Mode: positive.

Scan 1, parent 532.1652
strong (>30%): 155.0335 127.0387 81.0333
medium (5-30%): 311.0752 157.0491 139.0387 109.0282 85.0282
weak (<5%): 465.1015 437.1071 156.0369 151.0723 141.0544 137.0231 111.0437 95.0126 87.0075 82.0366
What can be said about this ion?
C22H30NO14+; most likely C22H26O14 as [M+NH4]+. No structure assigned. Confidence 0.83. Retention time: 3.6 min.
Annotated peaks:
- 465.1015 C21H21O12+ (loss of CH9NO2)
- 311.0752 C14H15O8+
- 157.0491 C7H9O4+
- 155.0335 C7H7O4+
- 139.0387 C7H7O3+
- 137.0231 C7H5O3+
- 127.0387 C6H7O3+
- 109.0282 C6H5O2+
- 85.0282 C4H5O2+
- 81.0333 C5H5O+

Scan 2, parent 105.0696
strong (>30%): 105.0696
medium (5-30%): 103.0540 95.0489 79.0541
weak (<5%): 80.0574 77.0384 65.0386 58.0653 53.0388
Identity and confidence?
Ion formula C8H9+; adduct and structure open. Confidence 1.00. Retention time: 3.2 min.
Annotated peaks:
- 105.0696 C8H9+ (precursor)
- 79.0541 C6H7+ (loss of C2H2)
- 65.0386 C5H5+ (loss of C3H4)
- 53.0388 C4H5+ (loss of C4H4)

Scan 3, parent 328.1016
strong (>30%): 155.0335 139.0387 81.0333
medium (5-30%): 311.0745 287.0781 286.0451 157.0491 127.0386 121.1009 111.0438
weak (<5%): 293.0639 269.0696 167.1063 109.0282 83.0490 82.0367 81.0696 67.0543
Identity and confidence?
Ion formula C14H18NO8+; adduct and structure open. Confidence 0.99. Retention time: 3.1 min.
Annotated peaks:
- 311.0745 C14H15O8+ (loss of NH3)
- 293.0639 C14H13O7+ (loss of H2O + NH3)
- 157.0491 C7H9O4+
- 155.0335 C7H7O4+
- 139.0387 C7H7O3+
- 127.0386 C6H7O3+
- 111.0438 C6H7O2+
- 109.0282 C6H5O2+
- 83.0490 C5H7O+
- 81.0333 C5H5O+

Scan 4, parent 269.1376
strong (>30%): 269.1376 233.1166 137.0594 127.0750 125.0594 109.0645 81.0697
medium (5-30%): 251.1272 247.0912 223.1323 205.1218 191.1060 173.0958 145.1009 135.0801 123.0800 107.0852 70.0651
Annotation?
Formula only (level 4): ion C14H21O5+; adduct uncertain. Retention time: 3.3 min.
Annotated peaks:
- 269.1376 C14H21O5+ (precursor)
- 251.1272 C14H19O4+ (loss of H2O)
- 233.1166 C14H17O3+ (loss of 2 H2O)
- 223.1323 C13H19O3+ (loss of CH2O2)
- 205.1218 C13H17O2+ (loss of CH2O2 + H2O)
- 191.1060 C12H15O2+ (loss of C2H6O3)
- 173.0958 C12H13O+ (loss of C2H8O4)
- 145.1009 C11H13+
- 137.0594 C8H9O2+
- 135.0801 C9H11O+
- 127.0750 C7H11O2+
- 125.0594 C7H9O2+
- 123.0800 C8H11O+
- 109.0645 C7H9O+
- 107.0852 C8H11+
- 81.0697 C6H9+

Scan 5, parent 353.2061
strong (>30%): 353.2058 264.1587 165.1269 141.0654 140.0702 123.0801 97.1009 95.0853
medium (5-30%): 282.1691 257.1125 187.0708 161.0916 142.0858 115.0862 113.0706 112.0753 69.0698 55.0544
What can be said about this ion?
Ion formula C18H29N2O5+; adduct and structure open. Confidence 0.93. Retention time: 3.2 min.
Annotated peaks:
- 353.2058 C18H29N2O5+ (precursor)
- 282.1691 C15H24NO4+ (loss of C3H5NO)
- 264.1587 C15H22NO3+ (loss of C3H7NO2)
- 257.1125 C11H17N2O5+ (loss of C7H12)
- 187.0708 C7H11N2O4+
- 165.1269 C11H17O+
- 161.0916 C6H13N2O3+
- 142.0858 C7H12NO2+
- 141.0654 C6H9N2O2+
- 140.0702 C7H10NO2+
- 123.0801 C8H11O+
- 115.0862 C5H11N2O+
- 113.0706 C5H9N2O+
- 112.0753 C6H10NO+
- 97.1009 C7H13+
- 95.0853 C7H11+
- 69.0698 C5H9+
- 55.0544 C4H7+

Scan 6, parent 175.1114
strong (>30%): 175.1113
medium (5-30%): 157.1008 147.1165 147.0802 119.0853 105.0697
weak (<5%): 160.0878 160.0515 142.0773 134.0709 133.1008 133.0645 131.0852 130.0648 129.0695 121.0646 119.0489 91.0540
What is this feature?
Ion formula C12H15O+; adduct and structure open. May be an in-source fragment. Confidence 1.00. Retention time: 3.0 min.
Annotated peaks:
- 175.1113 C12H15O+ (precursor)
- 160.0878 C11H12O+•
- 157.1008 C12H13+ (loss of H2O)
- 147.1165 C11H15+ (loss of CO)
- 147.0802 C10H11O+ (loss of C2H4)
- 142.0773 C11H10+•
- 133.1008 C10H13+ (loss of C2H2O)
- 133.0645 C9H9O+ (loss of C3H6)
- 131.0852 C10H11+ (loss of C2H4O)
- 129.0695 C10H9+ (loss of C2H6O)
- 121.0646 C8H9O+ (loss of C4H6)
- 119.0853 C9H11+ (loss of C3H4O)
- 119.0489 C8H7O+ (loss of C4H8)
- 105.0697 C8H9+ (loss of C4H6O)
- 91.0540 C7H7+ (loss of C5H8O)

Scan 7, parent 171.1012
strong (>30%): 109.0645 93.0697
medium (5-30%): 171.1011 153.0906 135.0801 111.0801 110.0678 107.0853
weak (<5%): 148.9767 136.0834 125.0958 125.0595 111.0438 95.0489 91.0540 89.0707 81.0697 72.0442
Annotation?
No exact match. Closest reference: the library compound, CC=CC(CC(=O)O)CC(=O)O ([M+H]+ 173.0808), shifted by -1.9793 (+CH2 -O). Formula C9H14O3, [M+H]+. Treat the relationship as a lead only. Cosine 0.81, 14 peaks. Retention time: 3.4 min.
Annotated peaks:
- 171.1011 C9H15O3+ (precursor)
- 153.0906 C9H13O2+ (loss of H2O)
- 135.0801 C9H11O+ (loss of 2 H2O)
- 125.0958 C8H13O+ (loss of CH2O2)
- 111.0801 C7H11O+ (loss of C2H4O2)
- 109.0645 C7H9O+ (loss of C2H6O2)
- 107.0853 C8H11+ (loss of CH2O2 + H2O)
- 95.0489 C6H7O+ (loss of C3H8O2)
- 93.0697 C7H9+ (loss of C2H6O3)
- 91.0540 C7H7+ (loss of C2H8O3)
- 81.0697 C6H9+ (loss of C3H6O3)

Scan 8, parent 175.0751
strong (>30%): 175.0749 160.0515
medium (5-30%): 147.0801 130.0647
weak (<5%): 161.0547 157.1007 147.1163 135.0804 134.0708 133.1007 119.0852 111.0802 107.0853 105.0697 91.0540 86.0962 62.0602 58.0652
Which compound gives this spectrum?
Ion formula C11H11O2+; adduct and structure open. Confidence 1.00. Retention time: 3.5 min.
Structure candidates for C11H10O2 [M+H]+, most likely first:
- 4-Methoxy-1-naphthol, COc1ccc(O)c2ccccc12 0.37
- 8-Methoxynaphthalene-1-ol, COc1cccc2cccc(O)c12 0.06
- 5-methoxynaphthalen-1-ol, COc1cccc2c(O)cccc12 0.06
- other 0.51
Annotated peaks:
- 175.0749 C11H11O2+ (precursor)
- 160.0515 C10H8O2+•
- 147.0801 C10H11O+ (loss of CO)
- 119.0852 C9H11+ (loss of C2O2)
- 105.0697 C8H9+ (loss of C3H2O2)
- 91.0540 C7H7+ (loss of C4H4O2)

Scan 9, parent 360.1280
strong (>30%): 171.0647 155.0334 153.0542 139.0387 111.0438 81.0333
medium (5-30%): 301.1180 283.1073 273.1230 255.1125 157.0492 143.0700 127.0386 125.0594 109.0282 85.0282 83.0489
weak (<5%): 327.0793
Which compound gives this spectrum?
C15H22NO9+; most likely C15H18O9 as [M+NH4]+. No structure assigned. Confidence 0.96. Retention time: 3.1 min.
Annotated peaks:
- 171.0647 C8H11O4+
- 157.0492 C7H9O4+
- 155.0334 C7H7O4+
- 153.0542 C8H9O3+
- 143.0700 C7H11O3+
- 139.0387 C7H7O3+
- 127.0386 C6H7O3+
- 125.0594 C7H9O2+
- 111.0438 C6H7O2+
- 109.0282 C6H5O2+
- 85.0282 C4H5O2+
- 83.0489 C5H7O+
- 81.0333 C5H5O+

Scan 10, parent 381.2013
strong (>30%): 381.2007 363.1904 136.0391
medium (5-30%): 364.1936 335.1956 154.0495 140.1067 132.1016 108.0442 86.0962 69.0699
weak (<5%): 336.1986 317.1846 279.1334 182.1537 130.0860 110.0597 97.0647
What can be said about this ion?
Ion C19H29N2O6+; neutral C19H28N2O6, RDBE 7; structure open. Retention time: 3.6 min.
Annotated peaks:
- 381.2007 C19H29N2O6+ (precursor)
- 363.1904 C19H27N2O5+ (loss of H2O)
- 335.1956 C18H27N2O4+ (loss of CH2O2)
- 317.1846 C18H25N2O3+ (loss of CH2O2 + H2O)
- 279.1334 C14H19N2O4+
- 182.1537 C11H20NO+
- 154.0495 C7H8NO3+
- 140.1067 C8H14NO+
- 136.0391 C7H6NO2+
- 132.1016 C6H14NO2+
- 130.0860 C6H12NO2+
- 108.0442 C6H6NO+
- 97.0647 C6H9O+
- 86.0962 C5H12N+
- 69.0699 C5H9+

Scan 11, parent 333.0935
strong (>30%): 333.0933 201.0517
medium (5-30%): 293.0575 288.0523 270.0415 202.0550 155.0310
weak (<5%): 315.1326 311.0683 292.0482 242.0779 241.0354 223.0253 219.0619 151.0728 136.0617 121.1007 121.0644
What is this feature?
C15H18NaO7+; most likely C15H18O7 as [M+Na]+. No structure assigned. Confidence 0.95. Retention time: 3.1 min.
Annotated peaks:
- 333.0933 C15H18NaO7+ (precursor)
- 201.0517 C10H10NaO3+
- 155.0310 C5H8NaO4+

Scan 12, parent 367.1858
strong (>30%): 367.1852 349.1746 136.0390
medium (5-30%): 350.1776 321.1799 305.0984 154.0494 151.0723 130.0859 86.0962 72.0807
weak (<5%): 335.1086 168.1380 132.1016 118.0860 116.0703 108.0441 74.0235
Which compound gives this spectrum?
C18H27N2O6+; most likely C18H26N2O6 as [M+H]+. No structure assigned. Confidence 0.96. Retention time: 3.1 min.
Annotated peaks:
- 367.1852 C18H27N2O6+ (precursor)
- 349.1746 C18H25N2O5+ (loss of H2O)
- 321.1799 C17H25N2O4+ (loss of CH2O2)
- 168.1380 C10H18NO+
- 154.0494 C7H8NO3+
- 136.0390 C7H6NO2+
- 132.1016 C6H14NO2+
- 130.0859 C6H12NO2+
- 118.0860 C5H12NO2+
- 116.0703 C5H10NO2+
- 108.0441 C6H6NO+
- 86.0962 C5H12N+
- 74.0235 C2H4NO2+
- 72.0807 C4H10N+

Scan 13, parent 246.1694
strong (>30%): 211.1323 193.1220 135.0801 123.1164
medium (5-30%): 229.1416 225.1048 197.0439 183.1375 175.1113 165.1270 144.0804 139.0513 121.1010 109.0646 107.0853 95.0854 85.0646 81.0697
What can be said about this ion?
Ion formula C12H24NO4+; adduct and structure open. Confidence 1.00. Retention time: 3.4 min.
Annotated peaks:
- 211.1323 C12H19O3+ (loss of H2O + NH3)
- 193.1220 C12H17O2+ (loss of 2 H2O + NH3)
- 183.1375 C11H19O2+ (loss of CH5NO2)
- 175.1113 C12H15O+ (loss of H9NO3)
- 165.1270 C11H17O+ (loss of CH7NO3)
- 135.0801 C9H11O+
- 123.1164 C9H15+
- 109.0646 C7H9O+
- 107.0853 C8H11+
- 95.0854 C7H11+
- 85.0646 C5H9O+
- 81.0697 C6H9+

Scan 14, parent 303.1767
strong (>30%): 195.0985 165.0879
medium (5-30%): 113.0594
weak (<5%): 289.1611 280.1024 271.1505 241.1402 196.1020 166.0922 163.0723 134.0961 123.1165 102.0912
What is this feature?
Ion formula C11H23N6O4+; adduct and structure open. Confidence 0.90. Retention time: 3.1 min.
Annotated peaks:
- 165.0879 C6H9N6+
- 113.0594 C6H9O2+

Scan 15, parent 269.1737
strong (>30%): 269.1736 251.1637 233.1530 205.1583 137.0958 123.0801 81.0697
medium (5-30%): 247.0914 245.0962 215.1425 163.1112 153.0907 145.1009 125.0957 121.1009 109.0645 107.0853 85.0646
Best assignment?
Ion formula C15H25O4+; adduct and structure open. Confidence 0.99. Retention time: 3.3 min.
Annotated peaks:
- 269.1736 C15H25O4+ (precursor)
- 251.1637 C15H23O3+ (loss of H2O)
- 233.1530 C15H21O2+ (loss of 2 H2O)
- 215.1425 C15H19O+ (loss of 3 H2O)
- 205.1583 C14H21O+ (loss of CH2O2 + H2O)
- 163.1112 C11H15O+
- 153.0907 C9H13O2+
- 145.1009 C11H13+
- 137.0958 C9H13O+
- 125.0957 C8H13O+
- 123.0801 C8H11O+
- 109.0645 C7H9O+
- 107.0853 C8H11+
- 85.0646 C5H9O+
- 81.0697 C6H9+

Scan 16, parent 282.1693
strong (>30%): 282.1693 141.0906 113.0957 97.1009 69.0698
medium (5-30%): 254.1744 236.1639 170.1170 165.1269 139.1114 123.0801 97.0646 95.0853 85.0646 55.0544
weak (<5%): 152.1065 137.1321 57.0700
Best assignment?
Ion formula C15H24NO4+; adduct and structure open. Confidence 0.99. Retention time: 3.2 min.
Annotated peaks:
- 282.1693 C15H24NO4+ (precursor)
- 254.1744 C14H24NO3+ (loss of CO)
- 236.1639 C14H22NO2+ (loss of CH2O2)
- 170.1170 C9H16NO2+
- 165.1269 C11H17O+
- 152.1065 C9H14NO+
- 141.0906 C8H13O2+
- 139.1114 C9H15O+
- 137.1321 C10H17+
- 123.0801 C8H11O+
- 113.0957 C7H13O+
- 97.1009 C7H13+
- 97.0646 C6H9O+
- 95.0853 C7H11+
- 85.0646 C5H9O+
- 69.0698 C5H9+
- 57.0700 C4H9+
- 55.0544 C4H7+

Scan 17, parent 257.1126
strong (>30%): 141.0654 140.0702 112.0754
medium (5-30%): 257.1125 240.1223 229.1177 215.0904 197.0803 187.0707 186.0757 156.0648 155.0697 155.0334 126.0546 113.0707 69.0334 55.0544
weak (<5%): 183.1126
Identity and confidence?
Ion formula C11H17N2O5+; adduct and structure open. Confidence 0.98. Retention time: 3.2 min.
Annotated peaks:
- 257.1125 C11H17N2O5+ (precursor)
- 229.1177 C10H17N2O4+ (loss of CO)
- 215.0904 C10H15O5+ (loss of CH2N2)
- 197.0803 C10H13O4+ (loss of CH4N2O)
- 187.0707 C7H11N2O4+ (loss of C4H6O)
- 186.0757 C8H12NO4+ (loss of C3H5NO)
- 183.1126 C9H15N2O2+ (loss of C2H2O3)
- 156.0648 C7H10NO3+
- 155.0697 C8H11O3+
- 155.0334 C7H7O4+
- 141.0654 C6H9N2O2+
- 140.0702 C7H10NO2+
- 126.0546 C6H8NO2+
- 113.0707 C5H9N2O+
- 112.0754 C6H10NO+
- 69.0334 C4H5O+
- 55.0544 C4H7+

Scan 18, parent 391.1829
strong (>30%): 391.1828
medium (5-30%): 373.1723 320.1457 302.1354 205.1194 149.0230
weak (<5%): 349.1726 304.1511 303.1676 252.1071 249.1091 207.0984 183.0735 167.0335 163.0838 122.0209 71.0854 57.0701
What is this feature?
C18H28N2NaO6+; most likely C18H28N2O6 as [M+Na]+. No structure assigned. Confidence 0.93. Retention time: 3.1 min.
Annotated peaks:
- 391.1828 C18H28N2NaO6+ (precursor)
- 373.1723 C18H26N2NaO5+ (loss of H2O)
- 349.1726 C16H26N2NaO5+ (loss of C2H2O)
- 320.1457 C15H23NNaO5+ (loss of C3H5NO)
- 304.1511 C15H23NNaO4+ (loss of C3H5NO2)
- 303.1676 C15H24N2NaO3+ (loss of C3H4O3)
- 302.1354 C15H21NNaO4+ (loss of C3H7NO2)
- 249.1091 C12H18NaO4+
- 207.0984 C10H16NaO3+
- 205.1194 C11H18NaO2+
- 183.0735 C6H12N2NaO3+
- 167.0335 C8H7O4+
- 163.0838 C7H12N2NaO+
- 149.0230 C8H5O3+
- 122.0209 C4H5NNaO2+
- 71.0854 C5H11+
- 57.0701 C4H9+

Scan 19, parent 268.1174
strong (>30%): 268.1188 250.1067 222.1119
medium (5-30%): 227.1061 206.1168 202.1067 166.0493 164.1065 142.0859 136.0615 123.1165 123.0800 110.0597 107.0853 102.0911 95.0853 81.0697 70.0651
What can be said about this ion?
C13H18NO5+; most likely C13H17NO5 as [M+H]+. No structure assigned. Confidence 0.93. Retention time: 3.5 min.
Annotated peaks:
- 268.1188 C13H18NO5+ (precursor)
- 250.1067 C13H16NO4+ (loss of H2O)
- 222.1119 C12H16NO3+ (loss of CH2O2)
- 206.1168 C12H16NO2+ (loss of CH2O3)
- 202.1067 C9H16NO4+ (loss of C4H2O)
- 166.0493 C8H8NO3+
- 164.1065 C10H14NO+
- 142.0859 C7H12NO2+
- 123.1165 C9H15+
- 123.0800 C8H11O+
- 110.0597 C6H8NO+
- 107.0853 C8H11+
- 102.0911 C5H12NO+
- 95.0853 C7H11+
- 81.0697 C6H9+
- 70.0651 C4H8N+

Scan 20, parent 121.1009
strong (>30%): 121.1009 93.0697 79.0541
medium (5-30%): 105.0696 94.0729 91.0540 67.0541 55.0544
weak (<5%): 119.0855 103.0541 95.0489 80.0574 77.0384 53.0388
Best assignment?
Ion formula C9H13+; adduct and structure open. Confidence 1.00. Retention time: 3.3 min.
Annotated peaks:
- 105.0696 C8H9+ (loss of CH4)
- 93.0697 C7H9+ (loss of C2H4)
- 91.0540 C7H7+ (loss of C2H6)
- 79.0541 C6H7+ (loss of C3H6)
- 67.0541 C5H7+ (loss of C4H6)
- 55.0544 C4H7+ (loss of C5H6)

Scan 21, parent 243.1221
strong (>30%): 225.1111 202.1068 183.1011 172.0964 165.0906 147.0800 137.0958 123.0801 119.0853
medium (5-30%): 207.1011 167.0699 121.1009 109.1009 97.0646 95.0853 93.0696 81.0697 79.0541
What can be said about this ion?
C12H19O5+; most likely C12H18O5 as [M+H]+. No structure assigned. Confidence 0.84. Retention time: 3.3 min.
Annotated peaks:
- 225.1111 C12H17O4+ (loss of H2O)
- 207.1011 C12H15O3+ (loss of 2 H2O)
- 183.1011 C10H15O3+ (loss of C2H4O2)
- 167.0699 C9H11O3+ (loss of C3H8O2)
- 165.0906 C10H13O2+ (loss of C2H6O3)
- 147.0800 C10H11O+ (loss of C2H8O4)
- 137.0958 C9H13O+
- 123.0801 C8H11O+
- 119.0853 C9H11+
- 109.1009 C8H13+
- 97.0646 C6H9O+
- 95.0853 C7H11+
- 93.0696 C7H9+
- 81.0697 C6H9+
- 79.0541 C6H7+

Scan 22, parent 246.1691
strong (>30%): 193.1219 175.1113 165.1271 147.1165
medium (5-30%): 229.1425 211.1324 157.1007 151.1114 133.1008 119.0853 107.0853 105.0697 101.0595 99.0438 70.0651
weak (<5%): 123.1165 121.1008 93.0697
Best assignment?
Ion formula C12H24NO4+; adduct and structure open. Confidence 1.00. Retention time: 3.0 min.
Annotated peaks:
- 229.1425 C12H21O4+ (loss of NH3)
- 211.1324 C12H19O3+ (loss of H2O + NH3)
- 193.1219 C12H17O2+ (loss of 2 H2O + NH3)
- 175.1113 C12H15O+ (loss of H9NO3)
- 165.1271 C11H17O+ (loss of CH7NO3)
- 157.1007 C12H13+ (loss of H11NO4)
- 151.1114 C10H15O+ (loss of C2H9NO3)
- 147.1165 C11H15+ (loss of CH9NO4)
- 133.1008 C10H13+
- 123.1165 C9H15+
- 119.0853 C9H11+
- 107.0853 C8H11+
- 105.0697 C8H9+
- 101.0595 C5H9O2+
- 99.0438 C5H7O2+

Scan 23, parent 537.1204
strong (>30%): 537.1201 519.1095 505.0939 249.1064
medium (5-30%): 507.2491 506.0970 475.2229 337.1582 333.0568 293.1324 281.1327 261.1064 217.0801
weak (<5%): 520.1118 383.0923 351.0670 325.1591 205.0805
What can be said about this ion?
C22H26NaO14+; most likely C22H26O14 as [M+Na]+. No structure assigned. Confidence 0.92. Retention time: 3.5 min.
Annotated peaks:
- 537.1201 C22H26NaO14+ (precursor)
- 519.1095 C22H24NaO13+ (loss of H2O)
- 505.0939 C21H22NaO13+ (loss of CH4O)
- 351.0670 C14H16NaO9+
- 333.0568 C14H14NaO8+

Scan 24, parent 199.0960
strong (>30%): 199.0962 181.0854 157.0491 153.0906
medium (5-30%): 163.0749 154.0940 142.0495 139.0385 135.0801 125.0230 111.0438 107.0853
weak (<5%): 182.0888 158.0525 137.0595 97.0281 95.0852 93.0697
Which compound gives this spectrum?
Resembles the [M+H]+ spectrum of Frequentin (CCCC=CC=CC1CC(O)C(O)C(=O)C1C=O, m/z 253.1434); the precursor differs by -C4H6. So [M+H]+ of C10H14O4. The scaffold is a hypothesis. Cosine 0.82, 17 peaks. Retention time: 3.1 min.
Annotated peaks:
- 199.0962 C10H15O4+ (precursor)
- 181.0854 C10H13O3+ (loss of H2O)
- 163.0749 C10H11O2+ (loss of 2 H2O)
- 157.0491 C7H9O4+ (loss of C3H6)
- 153.0906 C9H13O2+ (loss of CH2O2)
- 139.0385 C7H7O3+ (loss of C3H8O)
- 135.0801 C9H11O+ (loss of CH2O2 + H2O)
- 111.0438 C6H7O2+ (loss of C4H8O2)
- 107.0853 C8H11+ (loss of C2H4O4)
- 97.0281 C5H5O2+
- 93.0697 C7H9+

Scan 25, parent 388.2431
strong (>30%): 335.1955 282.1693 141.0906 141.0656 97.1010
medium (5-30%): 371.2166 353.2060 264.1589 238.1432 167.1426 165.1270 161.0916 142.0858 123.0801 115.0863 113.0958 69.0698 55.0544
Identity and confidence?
C18H34N3O6+; most likely C18H30N2O6 as [M+NH4]+. No structure assigned. Confidence 0.80. Retention time: 3.2 min.
Annotated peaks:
- 371.2166 C18H31N2O6+ (loss of NH3)
- 353.2060 C18H29N2O5+ (loss of H2O + NH3)
- 335.1955 C18H27N2O4+ (loss of 2 H2O + NH3)
- 282.1693 C15H24NO4+
- 264.1589 C15H22NO3+
- 238.1432 C13H20NO3+
- 167.1426 C11H19O+
- 165.1270 C11H17O+
- 161.0916 C6H13N2O3+
- 142.0858 C7H12NO2+
- 141.0906 C8H13O2+
- 141.0656 C6H9N2O2+
- 123.0801 C8H11O+
- 115.0863 C5H11N2O+
- 113.0958 C7H13O+
- 97.1010 C7H13+
- 69.0698 C5H9+
- 55.0544 C4H7+

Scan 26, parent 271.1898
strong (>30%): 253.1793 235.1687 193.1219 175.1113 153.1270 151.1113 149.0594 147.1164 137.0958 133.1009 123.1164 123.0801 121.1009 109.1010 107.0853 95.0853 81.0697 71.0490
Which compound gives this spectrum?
C15H27O4+; most likely C15H26O4 as [M+H]+. No structure assigned. Confidence 0.92. Retention time: 3.5 min.
Annotated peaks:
- 253.1793 C15H25O3+ (loss of H2O)
- 235.1687 C15H23O2+ (loss of 2 H2O)
- 193.1219 C12H17O2+ (loss of C3H10O2)
- 175.1113 C12H15O+ (loss of C3H12O3)
- 153.1270 C10H17O+
- 151.1113 C10H15O+
- 149.0594 C9H9O2+
- 147.1164 C11H15+
- 137.0958 C9H13O+
- 133.1009 C10H13+
- 123.1164 C9H15+
- 123.0801 C8H11O+
- 109.1010 C8H13+
- 107.0853 C8H11+
- 95.0853 C7H11+
- 81.0697 C6H9+
- 71.0490 C4H7O+

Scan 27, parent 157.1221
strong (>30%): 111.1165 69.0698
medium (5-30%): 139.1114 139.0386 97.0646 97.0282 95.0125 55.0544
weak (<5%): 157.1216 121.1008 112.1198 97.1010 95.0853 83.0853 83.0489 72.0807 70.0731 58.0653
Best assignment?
C9H17O2+; most likely C9H16O2 as [M+H]+. No structure assigned. Class: Lactones. Confidence 0.98. Retention time: 3.5 min.
Structure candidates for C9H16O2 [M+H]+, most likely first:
- Delta-nonalactone, CCCCC1CCCC(=O)O1 0.05
- 5-butan-2-yl-3-methyloxolan-2-one, CCC(C)C1CC(C)C(=O)O1 0.04
- 3-methyl-6-propyloxan-2-one, CCCC1CCC(C)C(=O)O1 0.04
- 7-ethyl-3-methyloxepan-2-one, CCC1CCCC(C)C(=O)O1 0.04
- other 0.83
Annotated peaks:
- 157.1216 C9H17O2+ (precursor)
- 139.1114 C9H15O+ (loss of H2O)
- 111.1165 C8H15+ (loss of CH2O2)
- 97.0646 C6H9O+ (loss of C3H8O)
- 69.0698 C5H9+ (loss of C4H8O2)
- 55.0544 C4H7+

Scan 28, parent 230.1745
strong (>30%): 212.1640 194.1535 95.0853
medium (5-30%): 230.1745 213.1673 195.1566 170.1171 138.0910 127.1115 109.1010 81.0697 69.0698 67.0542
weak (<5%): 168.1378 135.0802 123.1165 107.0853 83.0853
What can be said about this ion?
C12H24NO3+; most likely C12H23NO3 as [M+H]+. No structure assigned. Confidence 0.90. Retention time: 3.5 min.
Annotated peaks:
- 230.1745 C12H24NO3+ (precursor)
- 212.1640 C12H22NO2+ (loss of H2O)
- 194.1535 C12H20NO+ (loss of 2 H2O)
- 170.1171 C9H16NO2+ (loss of C3H8O)
- 135.0802 C9H11O+ (loss of C3H13NO2)
- 127.1115 C8H15O+
- 109.1010 C8H13+
- 95.0853 C7H11+
- 81.0697 C6H9+
- 69.0698 C5H9+
- 67.0542 C5H7+

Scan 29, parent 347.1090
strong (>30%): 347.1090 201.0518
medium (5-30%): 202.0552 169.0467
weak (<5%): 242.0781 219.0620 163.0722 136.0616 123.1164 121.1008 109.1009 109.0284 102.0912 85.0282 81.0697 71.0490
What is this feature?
C16H20NaO7+; most likely C16H20O7 as [M+Na]+. No structure assigned. Confidence 0.97. Retention time: 3.4 min.
Annotated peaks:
- 347.1090 C16H20NaO7+ (precursor)
- 201.0518 C10H10NaO3+
- 169.0467 C6H10NaO4+
- 163.0722 C8H12NaO2+

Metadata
Organism or sample type: Alternaria
Instrument: Q Exactive
This injection: method: C18 reverse phase, positive ESI, Q Exactive; time: 3 weeks; extract: ethyl acetate; material: fungal culture extract
Dataset: Chemical and Genetic Fungal Diversity
Tags: LCMS, ALTERNARIA
MassIVE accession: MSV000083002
